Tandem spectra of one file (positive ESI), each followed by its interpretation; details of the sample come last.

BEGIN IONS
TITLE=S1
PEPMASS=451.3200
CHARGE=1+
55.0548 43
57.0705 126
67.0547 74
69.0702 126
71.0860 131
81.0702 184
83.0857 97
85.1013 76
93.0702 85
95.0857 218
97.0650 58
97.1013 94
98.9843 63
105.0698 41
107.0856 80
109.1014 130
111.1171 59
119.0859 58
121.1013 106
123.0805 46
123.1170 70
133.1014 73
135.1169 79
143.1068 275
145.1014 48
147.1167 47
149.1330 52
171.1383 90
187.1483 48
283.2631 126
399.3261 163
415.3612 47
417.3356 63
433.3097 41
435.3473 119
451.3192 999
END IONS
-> Precursor ion composition C30H43O3+; no structure assigned. tR 349 s.
Peak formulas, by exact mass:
  m/z 55.0548 C4H7+
  m/z 57.0705 C4H9+
  m/z 67.0547 C5H7+
  m/z 69.0702 C5H9+
  m/z 71.0860 C5H11+
  m/z 81.0702 C6H9+
  m/z 83.0857 C6H11+
  m/z 85.1013 C6H13+
  m/z 93.0702 C7H9+
  m/z 95.0857 C7H11+
  m/z 97.0650 C6H9O+
  m/z 97.1013 C7H13+
  m/z 105.0698 C8H9+
  m/z 107.0856 C8H11+
  m/z 109.1014 C8H13+
  m/z 111.1171 C8H15+
  m/z 119.0859 C9H11+
  m/z 123.1170 C9H15+
  m/z 135.1169 C10H15+
  m/z 143.1068 C8H15O2+
  m/z 145.1014 C11H13+
  m/z 147.1167 C11H15+
  m/z 149.1330 C11H17+
  m/z 171.1383 C10H19O2+
  m/z 187.1483 C14H19+
  m/z 283.2631 C18H35O2+
  m/z 433.3097 C30H41O2+ loss of H2O
  m/z 451.3192 C30H43O3+ (precursor)

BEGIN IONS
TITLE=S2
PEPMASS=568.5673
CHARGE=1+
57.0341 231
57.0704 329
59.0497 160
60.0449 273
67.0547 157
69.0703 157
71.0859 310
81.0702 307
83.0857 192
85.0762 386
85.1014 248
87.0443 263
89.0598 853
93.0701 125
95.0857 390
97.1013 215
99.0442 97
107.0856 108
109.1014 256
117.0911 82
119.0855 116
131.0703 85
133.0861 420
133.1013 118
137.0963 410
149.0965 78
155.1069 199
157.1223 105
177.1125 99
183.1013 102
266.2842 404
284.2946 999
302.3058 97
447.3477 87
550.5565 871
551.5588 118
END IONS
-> Ion C36H74NO3+, likely [M+H]+ of C36H73NO3; structure open. Confidence 1.00. tR 357 s.
Peak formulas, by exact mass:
  m/z 57.0341 C3H5O+
  m/z 57.0704 C4H9+
  m/z 59.0497 C3H7O+
  m/z 60.0449 C2H6NO+
  m/z 67.0547 C5H7+
  m/z 69.0703 C5H9+
  m/z 71.0859 C5H11+
  m/z 81.0702 C6H9+
  m/z 83.0857 C6H11+
  m/z 85.1014 C6H13+
  m/z 87.0443 C4H7O2+
  m/z 93.0701 C7H9+
  m/z 95.0857 C7H11+
  m/z 97.1013 C7H13+
  m/z 99.0442 C5H7O2+
  m/z 107.0856 C8H11+
  m/z 109.1014 C8H13+
  m/z 117.0911 C6H13O2+
  m/z 119.0855 C9H11+
  m/z 131.0703 C6H11O3+
  m/z 137.0963 C9H13O+
  m/z 149.0965 C10H13O+
  m/z 155.1069 C9H15O2+
  m/z 157.1223 C9H17O2+
  m/z 266.2842 C18H36N+
  m/z 284.2946 C18H38NO+
  m/z 302.3058 C18H40NO2+
  m/z 550.5565 C36H72NO2+ loss of H2O

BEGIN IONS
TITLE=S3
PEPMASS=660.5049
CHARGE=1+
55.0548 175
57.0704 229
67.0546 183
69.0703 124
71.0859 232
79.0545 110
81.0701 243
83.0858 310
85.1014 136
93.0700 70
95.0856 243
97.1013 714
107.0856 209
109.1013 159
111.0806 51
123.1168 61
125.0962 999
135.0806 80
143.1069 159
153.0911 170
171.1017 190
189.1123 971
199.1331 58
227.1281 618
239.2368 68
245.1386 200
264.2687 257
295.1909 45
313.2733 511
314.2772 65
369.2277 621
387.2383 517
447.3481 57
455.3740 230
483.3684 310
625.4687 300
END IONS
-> Ion formula C36H70NO9+; adduct and structure open. Confidence 1.00. tR 359 s.
Peak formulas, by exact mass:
  m/z 55.0548 C4H7+
  m/z 57.0704 C4H9+
  m/z 67.0546 C5H7+
  m/z 69.0703 C5H9+
  m/z 71.0859 C5H11+
  m/z 79.0545 C6H7+
  m/z 81.0701 C6H9+
  m/z 83.0858 C6H11+
  m/z 85.1014 C6H13+
  m/z 93.0700 C7H9+
  m/z 95.0856 C7H11+
  m/z 97.1013 C7H13+
  m/z 107.0856 C8H11+
  m/z 109.1013 C8H13+
  m/z 111.0806 C7H11O+
  m/z 123.1168 C9H15+
  m/z 135.0806 C9H11O+
  m/z 143.1069 C8H15O2+
  m/z 153.0911 C9H13O2+
  m/z 171.1017 C9H15O3+
  m/z 189.1123 C9H17O4+
  m/z 199.1331 C11H19O3+
  m/z 227.1281 C12H19O4+
  m/z 239.2368 C16H31O+
  m/z 245.1386 C12H21O5+
  m/z 264.2687 C18H34N+
  m/z 295.1909 C17H27O4+
  m/z 313.2733 C19H37O3+
  m/z 387.2383 C20H35O7+
  m/z 455.3740 C27H51O5+
  m/z 483.3684 C28H51O6+
  m/z 625.4687 C36H65O8+ loss of H2O + NH3

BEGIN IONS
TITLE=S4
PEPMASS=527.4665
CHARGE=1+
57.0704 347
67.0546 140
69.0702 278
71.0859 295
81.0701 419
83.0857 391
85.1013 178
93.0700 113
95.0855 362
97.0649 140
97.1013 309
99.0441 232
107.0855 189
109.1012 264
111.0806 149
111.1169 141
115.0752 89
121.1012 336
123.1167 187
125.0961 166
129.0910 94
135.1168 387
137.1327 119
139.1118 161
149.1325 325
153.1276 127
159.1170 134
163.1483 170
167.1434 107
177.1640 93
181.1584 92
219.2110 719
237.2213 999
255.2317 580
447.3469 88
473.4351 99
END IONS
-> Ion C32H63O5+, likely [M+H]+ of C32H62O5; structure open. Confidence 0.95. tR 376 s.
Peak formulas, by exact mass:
  m/z 57.0704 C4H9+
  m/z 67.0546 C5H7+
  m/z 69.0702 C5H9+
  m/z 71.0859 C5H11+
  m/z 81.0701 C6H9+
  m/z 83.0857 C6H11+
  m/z 85.1013 C6H13+
  m/z 93.0700 C7H9+
  m/z 95.0855 C7H11+
  m/z 97.0649 C6H9O+
  m/z 97.1013 C7H13+
  m/z 99.0441 C5H7O2+
  m/z 107.0855 C8H11+
  m/z 109.1012 C8H13+
  m/z 111.0806 C7H11O+
  m/z 111.1169 C8H15+
  m/z 115.0752 C6H11O2+
  m/z 123.1167 C9H15+
  m/z 129.0910 C7H13O2+
  m/z 135.1168 C10H15+
  m/z 137.1327 C10H17+
  m/z 139.1118 C9H15O+
  m/z 149.1325 C11H17+
  m/z 153.1276 C10H17O+
  m/z 159.1170 C12H15+
  m/z 163.1483 C12H19+
  m/z 167.1434 C11H19O+
  m/z 177.1640 C13H21+
  m/z 181.1584 C12H21O+
  m/z 219.2110 C16H27+
  m/z 237.2213 C16H29O+
  m/z 255.2317 C16H31O2+
  m/z 473.4351 C32H57O2+ loss of 3 H2O

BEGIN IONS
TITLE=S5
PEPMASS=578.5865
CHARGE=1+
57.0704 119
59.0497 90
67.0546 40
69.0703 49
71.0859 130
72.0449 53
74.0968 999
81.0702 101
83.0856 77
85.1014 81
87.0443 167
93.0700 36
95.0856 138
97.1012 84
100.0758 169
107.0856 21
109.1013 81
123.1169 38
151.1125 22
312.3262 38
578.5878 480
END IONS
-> Formula only (level 4): ion C38H76NO2+; adduct uncertain. tR 395 s.
Peak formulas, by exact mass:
  m/z 57.0704 C4H9+
  m/z 59.0497 C3H7O+
  m/z 67.0546 C5H7+
  m/z 69.0703 C5H9+
  m/z 71.0859 C5H11+
  m/z 72.0449 C3H6NO+
  m/z 74.0968 C4H12N+
  m/z 81.0702 C6H9+
  m/z 83.0856 C6H11+
  m/z 85.1014 C6H13+
  m/z 87.0443 C4H7O2+
  m/z 95.0856 C7H11+
  m/z 97.1012 C7H13+
  m/z 100.0758 C5H10NO+
  m/z 109.1013 C8H13+
  m/z 578.5878 C38H76NO2+ (precursor)

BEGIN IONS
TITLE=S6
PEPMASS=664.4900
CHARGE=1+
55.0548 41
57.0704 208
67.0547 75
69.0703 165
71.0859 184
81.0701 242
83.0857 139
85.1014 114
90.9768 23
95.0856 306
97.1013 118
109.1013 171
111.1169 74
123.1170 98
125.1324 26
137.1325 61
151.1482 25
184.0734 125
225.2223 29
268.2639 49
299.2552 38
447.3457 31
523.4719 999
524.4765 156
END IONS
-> Ion formula C35H71NO8P+; adduct and structure open. Class: Glycerophospholipids. Confidence 1.00. tR 462 s.
Peak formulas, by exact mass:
  m/z 55.0548 C4H7+
  m/z 57.0704 C4H9+
  m/z 67.0547 C5H7+
  m/z 69.0703 C5H9+
  m/z 71.0859 C5H11+
  m/z 81.0701 C6H9+
  m/z 83.0857 C6H11+
  m/z 85.1014 C6H13+
  m/z 95.0856 C7H11+
  m/z 97.1013 C7H13+
  m/z 109.1013 C8H13+
  m/z 111.1169 C8H15+
  m/z 123.1170 C9H15+
  m/z 137.1325 C10H17+
  m/z 184.0734 C5H15NO4P+
  m/z 268.2639 C17H34NO+
  m/z 523.4719 C33H63O4+

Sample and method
Species: Homo sapiens
Acquired on: Q Exactive
Method: C18 positive ESI, Q Exactive
Extract: ethanol-water (9:1)
Material: nasal cavity
Clinical group: healthy
Data set: Amerindians UrbanizationGradient
